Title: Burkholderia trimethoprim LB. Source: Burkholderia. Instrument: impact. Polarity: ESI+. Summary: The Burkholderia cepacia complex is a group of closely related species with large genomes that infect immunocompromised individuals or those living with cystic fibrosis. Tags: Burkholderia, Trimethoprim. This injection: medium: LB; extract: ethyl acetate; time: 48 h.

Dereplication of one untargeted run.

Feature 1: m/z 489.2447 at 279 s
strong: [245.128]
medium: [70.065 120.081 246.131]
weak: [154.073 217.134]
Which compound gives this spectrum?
Composition C28H33N4O4+; not identified further. Class: Carboxylic acids and derivatives.
Assigned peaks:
  70.065: C4H8N+
  120.081: C8H10N+
  217.134: C13H17N2O+
  245.128: C14H17N2O2+

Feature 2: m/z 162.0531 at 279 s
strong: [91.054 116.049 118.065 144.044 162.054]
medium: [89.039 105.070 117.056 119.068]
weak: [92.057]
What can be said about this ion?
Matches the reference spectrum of Indole-3-carboxylic acid. Formula C9H7NO2, ion [M+H]+, structure O=C(O)c1c[nH]c2ccccc12. Isomers are not excluded.
Assigned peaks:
  89.039: C7H5+
  91.054: C7H7+
  116.049: C8H6N+
  117.056: C8H7N+•
  118.065: C8H8N+
  144.044: C9H6NO+
  162.054: precursor

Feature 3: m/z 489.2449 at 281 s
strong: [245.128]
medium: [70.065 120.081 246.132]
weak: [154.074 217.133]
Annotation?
Composition C28H33N4O4+; not identified further. Class: Carboxylic acids and derivatives.
Assigned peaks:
  70.065: C4H8N+
  120.081: C8H10N+
  245.128: C14H17N2O2+

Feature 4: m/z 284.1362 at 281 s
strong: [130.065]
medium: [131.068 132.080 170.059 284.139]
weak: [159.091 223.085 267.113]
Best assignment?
Composition C16H18N3O2+; not identified further. Class: Carboxylic acids and derivatives.
Assigned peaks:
  130.065: C9H8N+
  132.080: C9H10N+
  170.059: C11H8NO+
  267.113: C16H15N2O2+
  284.139: precursor

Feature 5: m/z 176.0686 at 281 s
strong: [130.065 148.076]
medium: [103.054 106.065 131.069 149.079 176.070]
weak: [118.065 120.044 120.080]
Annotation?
Composition C10H10NO2+; not identified further. Class: Indoles and derivatives.
Assigned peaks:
  103.054: C8H7+
  106.065: C7H8N+
  120.080: C8H10N+
  130.065: C9H8N+
  148.076: C9H10NO+
  176.070: precursor

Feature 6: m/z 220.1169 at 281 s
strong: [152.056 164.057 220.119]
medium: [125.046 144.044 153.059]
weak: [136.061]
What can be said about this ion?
C10H14N5O+; most likely C10H13N5O as [M+H]+. No structure assigned.
Assigned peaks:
  125.046: C4H5N4O+
  136.061: C5H6N5+
  152.056: C5H6N5O+
  164.057: C6H6N5O+
  220.119: precursor
Candidates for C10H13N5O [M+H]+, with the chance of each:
  8-oxo-isopentenyladenine, CC(C)=CCNc1ncnc2[nH]c(=O)[nH]c12: 0.42
  6-(3-methylbut-2-enylimino)-3,5-dihydropurin-2-one, CC(C)=CCN=C1NC(=O)NC2=NC=NC21: 0.18
  none of these: 0.40

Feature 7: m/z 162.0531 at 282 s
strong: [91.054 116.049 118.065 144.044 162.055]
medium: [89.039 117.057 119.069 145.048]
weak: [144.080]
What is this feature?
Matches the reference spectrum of Indole-3-carboxylic acid. Formula C9H7NO2, ion [M+H]+, structure O=C(O)c1c[nH]c2ccccc12. No standard was run, so an isomer is possible. Class: Organoheterocyclic compounds / Indoles and derivatives.
Assigned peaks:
  89.039: C7H5+
  91.054: C7H7+
  116.049: C8H6N+
  117.057: C8H7N+•
  118.065: C8H8N+
  144.044: C9H6NO+
  162.055: precursor

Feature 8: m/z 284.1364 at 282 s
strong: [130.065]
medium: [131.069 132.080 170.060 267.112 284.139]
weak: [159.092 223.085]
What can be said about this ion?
[M+H]+ of C16H17N3O2: cyclo(L-Trp-L-Pro), O=C1NC(Cc2c[nH]c3ccccc23)C(=O)N2CCCC12, or an isomer much like it. Class: Carboxylic acids and derivatives.
Assigned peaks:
  130.065: C9H8N+
  132.080: C9H10N+
  170.060: C11H8NO+
  267.112: C16H15N2O2+
  284.139: precursor
Candidates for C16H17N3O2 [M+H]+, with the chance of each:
  cyclo(L-Trp-L-Pro), O=C1NC(Cc2c[nH]c3ccccc23)C(=O)N2CCCC12: 0.98
  none of these: 0.02

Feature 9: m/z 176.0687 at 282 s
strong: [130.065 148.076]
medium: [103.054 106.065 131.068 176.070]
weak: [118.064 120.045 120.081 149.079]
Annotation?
Composition C10H10NO2+; not identified further. Class: Indoles and derivatives.
Assigned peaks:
  103.054: C8H7+
  106.065: C7H8N+
  130.065: C9H8N+
  148.076: C9H10NO+
  176.070: precursor

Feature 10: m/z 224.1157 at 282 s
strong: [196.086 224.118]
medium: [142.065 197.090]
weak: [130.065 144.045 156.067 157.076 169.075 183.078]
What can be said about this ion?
Composition C14H14N3+; not identified further.
Assigned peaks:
  130.065: C9H8N+
  142.065: C10H8N+
  157.076: C10H9N2+
  169.075: C11H9N2+
  196.086: C12H10N3+
  224.118: precursor

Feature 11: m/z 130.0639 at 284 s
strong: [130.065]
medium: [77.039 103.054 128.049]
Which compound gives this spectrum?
Composition C9H8N+; not identified further.
Assigned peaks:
  77.039: C6H5+
  103.054: C8H7+
  130.065: precursor

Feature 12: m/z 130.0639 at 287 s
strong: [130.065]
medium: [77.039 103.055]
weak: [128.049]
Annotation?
Composition C9H8N+; not identified further. Possibly formed in the source.
Assigned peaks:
  77.039: C6H5+
  103.055: C8H7+
  130.065: precursor

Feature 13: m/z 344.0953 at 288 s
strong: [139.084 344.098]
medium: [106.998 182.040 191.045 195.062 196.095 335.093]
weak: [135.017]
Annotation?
No confident match or formula.

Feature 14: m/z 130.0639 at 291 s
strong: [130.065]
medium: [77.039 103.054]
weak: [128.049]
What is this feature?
Composition C9H8N+; not identified further.
Assigned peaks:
  77.039: C6H5+
  103.054: C8H7+
  130.065: precursor

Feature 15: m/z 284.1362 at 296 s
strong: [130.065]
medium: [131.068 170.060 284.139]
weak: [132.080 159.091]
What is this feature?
[M+H]+ of C16H17N3O2: cyclo(L-Trp-L-Pro), O=C1NC(Cc2c[nH]c3ccccc23)C(=O)N2CCCC12, or an isomer much like it. Class: Carboxylic acids and derivatives.
Assigned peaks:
  130.065: C9H8N+
  132.080: C9H10N+
  170.060: C11H8NO+
  284.139: precursor
Candidates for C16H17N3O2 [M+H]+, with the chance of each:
  cyclo(L-Trp-L-Pro), O=C1NC(Cc2c[nH]c3ccccc23)C(=O)N2CCCC12: 0.98
  none of these: 0.02

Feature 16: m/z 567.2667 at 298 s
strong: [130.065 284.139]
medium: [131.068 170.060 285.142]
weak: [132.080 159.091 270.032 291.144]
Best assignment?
Composition C32H35N6O4+; not identified further. Class: Carboxylic acids and derivatives.
Assigned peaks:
  130.065: C9H8N+
  170.060: C11H8NO+
  284.139: C16H18N3O2+

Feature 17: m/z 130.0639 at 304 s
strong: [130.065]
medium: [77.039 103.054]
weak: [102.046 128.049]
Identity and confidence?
Composition C9H8N+; not identified further.
Assigned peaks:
  77.039: C6H5+
  102.046: C8H6+•
  103.054: C8H7+
  130.065: precursor

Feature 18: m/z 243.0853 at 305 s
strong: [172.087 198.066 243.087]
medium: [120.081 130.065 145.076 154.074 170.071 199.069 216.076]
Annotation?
Tentative: lumichrome (C12H10N4O2, [M+H]+), Cc1cc2nc3[nH]c(=O)[nH]c(=O)c3nc2cc1C, or a close isomer. Belongs to Organoheterocyclic compounds / Pteridines and derivatives.
Assigned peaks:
  130.065: C9H8N+
  145.076: C9H9N2+
  170.071: C10H8N3+
  172.087: C10H10N3+
  198.066: C11H8N3O+
  216.076: C11H10N3O2+
  243.087: precursor

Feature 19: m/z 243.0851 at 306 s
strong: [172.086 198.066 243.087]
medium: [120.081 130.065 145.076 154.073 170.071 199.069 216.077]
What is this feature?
lumichrome, Cc1cc2nc3[nH]c(=O)[nH]c(=O)c3nc2cc1C; C12H10N4O2, [M+H]+. No standard was run. Class: Pteridines and derivatives.
Assigned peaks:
  130.065: C9H8N+
  145.076: C9H9N2+
  170.071: C10H8N3+
  172.086: C10H10N3+
  198.066: C11H8N3O+
  216.077: C11H10N3O2+
  243.087: precursor
Candidates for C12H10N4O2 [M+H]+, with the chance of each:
  lumichrome, Cc1cc2nc3[nH]c(=O)[nH]c(=O)c3nc2cc1C: 0.91
  none of these: 0.09

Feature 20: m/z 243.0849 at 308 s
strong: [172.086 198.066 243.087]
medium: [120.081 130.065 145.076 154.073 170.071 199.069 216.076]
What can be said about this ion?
lumichrome, Cc1cc2nc3[nH]c(=O)[nH]c(=O)c3nc2cc1C; C12H10N4O2, [M+H]+. No standard was run.
Assigned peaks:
  130.065: C9H8N+
  145.076: C9H9N2+
  170.071: C10H8N3+
  172.086: C10H10N3+
  198.066: C11H8N3O+
  216.076: C11H10N3O2+
  243.087: precursor
Candidates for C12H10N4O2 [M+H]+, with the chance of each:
  lumichrome, Cc1cc2nc3[nH]c(=O)[nH]c(=O)c3nc2cc1C: 0.91
  none of these: 0.09

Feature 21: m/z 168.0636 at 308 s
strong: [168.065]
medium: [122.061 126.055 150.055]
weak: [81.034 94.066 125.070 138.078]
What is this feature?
C8H10NO3+; most likely C8H9NO3 as [M+H]+. No structure assigned.
Assigned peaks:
  81.034: C5H5O+
  94.066: C6H8N+
  122.061: C7H8NO+
  126.055: C6H8NO2+
  150.055: C8H8NO2+
  168.065: precursor
Candidates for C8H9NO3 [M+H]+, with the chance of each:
  2-acetyl-3-hydroxy-1-methylpyridin-4-one, CC(=O)c1c(O)c(=O)ccn1C: 0.06
  Pyridoxal, Cc1ncc(CO)c(C=O)c1O: 0.05
  none of these: 0.89

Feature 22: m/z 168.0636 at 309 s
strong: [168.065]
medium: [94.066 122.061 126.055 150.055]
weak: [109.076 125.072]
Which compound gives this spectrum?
C8H10NO3+; most likely C8H9NO3 as [M+H]+. No structure assigned.
Assigned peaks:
  94.066: C6H8N+
  122.061: C7H8NO+
  126.055: C6H8NO2+
  150.055: C8H8NO2+
  168.065: precursor

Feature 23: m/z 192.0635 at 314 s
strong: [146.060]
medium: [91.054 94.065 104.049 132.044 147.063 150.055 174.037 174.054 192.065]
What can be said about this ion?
C10H10NO3+; most likely C10H9NO3 as [M+H]+. No structure assigned.
Assigned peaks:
  91.054: C7H7+
  94.065: C6H8N+
  104.049: C7H6N+
  132.044: C8H6NO+
  146.060: C9H8NO+
  150.055: C8H8NO2+
  174.054: C10H8NO2+
  192.065: precursor

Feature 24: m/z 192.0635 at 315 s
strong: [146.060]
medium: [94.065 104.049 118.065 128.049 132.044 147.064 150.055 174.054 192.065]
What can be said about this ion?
C10H10NO3+; most likely C10H9NO3 as [M+H]+. No structure assigned.
Assigned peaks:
  94.065: C6H8N+
  104.049: C7H6N+
  118.065: C8H8N+
  128.049: C9H6N+
  132.044: C8H6NO+
  146.060: C9H8NO+
  150.055: C8H8NO2+
  174.054: C10H8NO2+
  192.065: precursor

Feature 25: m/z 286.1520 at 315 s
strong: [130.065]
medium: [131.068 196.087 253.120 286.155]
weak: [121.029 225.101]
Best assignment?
Tentative composition C16H20N3O2+.
Assigned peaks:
  121.029: C7H5O2+
  130.065: C9H8N+
  196.087: C12H10N3+
  253.120: C15H15N3O+•
  286.155: precursor
Candidates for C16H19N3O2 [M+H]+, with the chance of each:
  CN1C(=O)COC2CN(Cc3c[nH]c4ccccc34)CC21: 0.17
  O=C1COC2CCN(Cc3ccc4cc[nH]c4c3)CC2N1: 0.03
  none of these: 0.80

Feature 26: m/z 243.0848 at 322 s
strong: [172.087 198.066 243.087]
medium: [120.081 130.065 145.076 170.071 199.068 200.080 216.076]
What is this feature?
lumichrome, Cc1cc2nc3[nH]c(=O)[nH]c(=O)c3nc2cc1C; C12H10N4O2, [M+H]+. No standard was run. Class: Pteridines and derivatives.
Assigned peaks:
  130.065: C9H8N+
  145.076: C9H9N2+
  170.071: C10H8N3+
  172.087: C10H10N3+
  198.066: C11H8N3O+
  216.076: C11H10N3O2+
  243.087: precursor
Candidates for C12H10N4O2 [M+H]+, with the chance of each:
  lumichrome, Cc1cc2nc3[nH]c(=O)[nH]c(=O)c3nc2cc1C: 0.93
  none of these: 0.07

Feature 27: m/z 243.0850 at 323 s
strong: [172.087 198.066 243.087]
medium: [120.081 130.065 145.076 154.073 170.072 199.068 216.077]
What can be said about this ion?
lumichrome, Cc1cc2nc3[nH]c(=O)[nH]c(=O)c3nc2cc1C; C12H10N4O2, [M+H]+. No standard was run. Class: Pteridines and derivatives.
Assigned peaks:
  130.065: C9H8N+
  145.076: C9H9N2+
  170.072: C10H8N3+
  172.087: C10H10N3+
  198.066: C11H8N3O+
  216.077: C11H10N3O2+
  243.087: precursor
Candidates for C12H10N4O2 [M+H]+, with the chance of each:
  lumichrome, Cc1cc2nc3[nH]c(=O)[nH]c(=O)c3nc2cc1C: 0.90
  none of these: 0.10

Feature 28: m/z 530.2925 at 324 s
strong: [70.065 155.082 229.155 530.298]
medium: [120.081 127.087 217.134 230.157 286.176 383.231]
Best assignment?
C27H40N5O6+; most likely C27H39N5O6 as [M+H]+. No structure assigned.
Assigned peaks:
  70.065: C4H8N+
  120.081: C8H10N+
  127.087: C6H11N2O+
  155.082: C7H11N2O2+
  217.134: C13H17N2O+
  229.155: C11H21N2O3+
  286.176: C13H24N3O4+
  530.298: precursor
Candidates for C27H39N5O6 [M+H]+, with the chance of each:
  CCC(C)C(NC(=O)C1CCCN1C(=O)C(Cc1ccccc1)NC(=O)C1CCCN1C(=O)CN)C(=O)O: 0.49
  CC(C)CC(NC(=O)C1CCCN1C(=O)C(Cc1ccccc1)NC(=O)C1CCCN1C(=O)CN)C(=O)O: 0.21
  none of these: 0.30

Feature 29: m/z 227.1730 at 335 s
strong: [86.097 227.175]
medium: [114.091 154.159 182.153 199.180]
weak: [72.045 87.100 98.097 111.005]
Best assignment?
Composition C12H23N2O2+; not identified further. Class: Carboxylic acids and derivatives.
Assigned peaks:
  72.045: C3H6NO+
  86.097: C5H12N+
  98.097: C6H12N+
  114.091: C6H12NO+
  154.159: C10H20N+
  182.153: C11H20NO+
  199.180: C11H23N2O+
  227.175: precursor

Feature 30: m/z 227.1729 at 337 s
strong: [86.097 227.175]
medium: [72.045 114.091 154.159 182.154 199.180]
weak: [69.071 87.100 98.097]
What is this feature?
Composition C12H23N2O2+; not identified further.
Assigned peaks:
  69.071: C5H9+
  72.045: C3H6NO+
  86.097: C5H12N+
  98.097: C6H12N+
  114.091: C6H12NO+
  154.159: C10H20N+
  182.154: C11H20NO+
  199.180: C11H23N2O+
  227.175: precursor

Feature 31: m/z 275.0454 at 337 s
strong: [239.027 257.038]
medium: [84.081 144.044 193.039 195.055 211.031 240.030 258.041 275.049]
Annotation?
C13H11N2O3S+; most likely C13H10N2O3S as [M+H]+. No structure assigned.
Assigned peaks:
  144.044: C9H6NO+
  195.055: C12H7N2O+
  211.031: C12H7N2S+
  239.027: C13H7N2OS+
  257.038: C13H9N2O2S+
  275.049: precursor

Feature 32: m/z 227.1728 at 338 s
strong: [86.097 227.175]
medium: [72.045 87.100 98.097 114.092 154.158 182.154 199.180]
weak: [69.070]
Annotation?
Composition C12H23N2O2+; not identified further. Class: Carboxylic acids and derivatives.
Assigned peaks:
  69.070: C5H9+
  72.045: C3H6NO+
  86.097: C5H12N+
  98.097: C6H12N+
  114.092: C6H12NO+
  154.158: C10H20N+
  182.154: C11H20NO+
  199.180: C11H23N2O+
  227.175: precursor

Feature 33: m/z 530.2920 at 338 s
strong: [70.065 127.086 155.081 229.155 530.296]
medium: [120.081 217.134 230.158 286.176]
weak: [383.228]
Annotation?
C27H40N5O6+; most likely C27H39N5O6 as [M+H]+. No structure assigned. Class: Polypeptides.
Assigned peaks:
  70.065: C4H8N+
  120.081: C8H10N+
  127.086: C6H11N2O+
  155.081: C7H11N2O2+
  217.134: C13H17N2O+
  229.155: C11H21N2O3+
  286.176: C13H24N3O4+
  383.228: C18H31N4O5+
  530.296: precursor
Candidates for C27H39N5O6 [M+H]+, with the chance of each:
  CCC(C)C(NC(=O)C1CCCN1C(=O)C(Cc1ccccc1)NC(=O)C1CCCN1C(=O)CN)C(=O)O: 0.49
  CC(C)CC(NC(=O)C1CCCN1C(=O)C(Cc1ccccc1)NC(=O)C1CCCN1C(=O)CN)C(=O)O: 0.21
  none of these: 0.30

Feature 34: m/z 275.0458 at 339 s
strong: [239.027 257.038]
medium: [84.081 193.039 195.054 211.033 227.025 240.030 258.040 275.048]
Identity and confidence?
C13H11N2O3S+; most likely C13H10N2O3S as [M+H]+. No structure assigned.
Assigned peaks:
  195.054: C12H7N2O+
  211.033: C12H7N2S+
  239.027: C13H7N2OS+
  257.038: C13H9N2O2S+
  275.048: precursor

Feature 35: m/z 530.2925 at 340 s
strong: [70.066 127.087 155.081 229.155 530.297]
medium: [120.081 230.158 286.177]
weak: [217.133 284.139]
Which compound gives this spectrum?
C27H40N5O6+; most likely C27H39N5O6 as [M+H]+. No structure assigned.
Assigned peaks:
  70.066: C4H8N+
  120.081: C8H10N+
  127.087: C6H11N2O+
  155.081: C7H11N2O2+
  217.133: C13H17N2O+
  229.155: C11H21N2O3+
  284.139: C16H18N3O2+
  530.297: precursor
Candidates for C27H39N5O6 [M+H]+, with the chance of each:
  CCC(C)C(NC(=O)C1CCCN1C(=O)C(Cc1ccccc1)NC(=O)C1CCCN1C(=O)CN)C(=O)O: 0.49
  CC(C)CC(NC(=O)C1CCCN1C(=O)C(Cc1ccccc1)NC(=O)C1CCCN1C(=O)CN)C(=O)O: 0.21
  none of these: 0.30

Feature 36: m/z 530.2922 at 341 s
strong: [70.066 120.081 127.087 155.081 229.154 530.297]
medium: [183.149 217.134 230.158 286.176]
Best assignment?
C27H40N5O6+; most likely C27H39N5O6 as [M+H]+. No structure assigned.
Assigned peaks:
  70.066: C4H8N+
  120.081: C8H10N+
  127.087: C6H11N2O+
  155.081: C7H11N2O2+
  183.149: C10H19N2O+
  217.134: C13H17N2O+
  229.154: C11H21N2O3+
  286.176: C13H24N3O4+
  530.297: precursor
Candidates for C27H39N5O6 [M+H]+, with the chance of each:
  CCC(C)C(NC(=O)C1CCCN1C(=O)C(Cc1ccccc1)NC(=O)C1CCCN1C(=O)CN)C(=O)O: 0.49
  CC(C)CC(NC(=O)C1CCCN1C(=O)C(Cc1ccccc1)NC(=O)C1CCCN1C(=O)CN)C(=O)O: 0.21
  none of these: 0.30

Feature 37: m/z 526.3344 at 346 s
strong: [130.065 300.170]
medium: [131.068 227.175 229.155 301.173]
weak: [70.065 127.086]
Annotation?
No confident match or formula.

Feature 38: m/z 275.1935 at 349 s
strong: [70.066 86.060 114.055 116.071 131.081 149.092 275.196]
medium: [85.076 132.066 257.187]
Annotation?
C13H27N2O4+; most likely C13H26N2O4 as [M+H]+. No structure assigned. Class: Carboxylic acids and derivatives.
Assigned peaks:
  70.066: C4H8N+
  85.076: C4H9N2+
  86.060: C4H8NO+
  114.055: C5H8NO2+
  116.071: C5H10NO2+
  131.081: C5H11N2O2+
  132.066: C5H10NO3+
  149.092: C5H13N2O3+
  257.187: C13H25N2O3+
  275.196: precursor
Candidates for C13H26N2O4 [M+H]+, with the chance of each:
  CCCCCCCC(=O)N(O)CCCC(N)C(=O)O (in silico): 0.13
  none of these: 0.87
